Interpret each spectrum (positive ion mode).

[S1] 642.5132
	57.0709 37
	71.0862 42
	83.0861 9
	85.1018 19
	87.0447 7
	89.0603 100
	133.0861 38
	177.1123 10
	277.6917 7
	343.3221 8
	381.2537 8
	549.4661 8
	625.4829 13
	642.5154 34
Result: C33H72NO10+; most likely C33H68O10 as [M+NH4]+. No structure assigned. Observed at 45.3 min.
Assigned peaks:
m/z 57.0709 C4H9+
m/z 71.0862 C5H11+
m/z 83.0861 C6H11+
m/z 85.1018 C6H13+
m/z 87.0447 C4H7O2+
m/z 89.0603 C4H9O2+
m/z 133.0861 C6H13O3+
m/z 177.1123 C8H17O4+
m/z 343.3221 C21H43O3+
m/z 642.5154 C33H72NO10+ precursor
Structure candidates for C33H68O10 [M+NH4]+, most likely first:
CCCCCCCCCCCCCCCOCCOCCOCCOCCOCCOCCOCCOCCOCCO (0.30)
none of these (0.70)

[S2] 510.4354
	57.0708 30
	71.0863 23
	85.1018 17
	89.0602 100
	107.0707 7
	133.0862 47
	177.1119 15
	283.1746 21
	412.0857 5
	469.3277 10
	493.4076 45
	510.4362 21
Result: C27H60NO7+; most likely C27H56O7 as [M+NH4]+. No structure assigned. Likely class: Organooxygen compounds. Observed at 45.3 min.
Assigned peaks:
m/z 57.0708 C4H9+
m/z 71.0863 C5H11+
m/z 85.1018 C6H13+
m/z 107.0707 C4H11O3+
m/z 510.4362 C27H60NO7+ precursor
Structure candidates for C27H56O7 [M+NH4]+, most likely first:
CCCCCCCCCCCCCCCOCCOCCOCCOCCOCCOCCO (0.57)
none of these (0.43)

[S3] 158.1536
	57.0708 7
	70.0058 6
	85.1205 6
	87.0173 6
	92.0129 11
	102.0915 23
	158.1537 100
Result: C9H20NO+; most likely C9H19NO as [M+H]+. No structure assigned. Observed at 45.5 min.
Assigned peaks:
m/z 57.0708 C4H9+
m/z 102.0915 C5H12NO+ (loss of C4H8)
m/z 158.1537 C9H20NO+ precursor
Structure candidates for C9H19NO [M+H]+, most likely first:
N,N-dibutylformamide, CCCCN(C=O)CCCC (0.22)
N-tert-butyl-2,2-dimethylpropanamide, CC(C)(C)NC(=O)C(C)(C)C (0.03)
none of these (0.75)

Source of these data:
Instrument: Q Exactive
Material: sewage sludge
Method: iterative inclusion list acquisition
Project: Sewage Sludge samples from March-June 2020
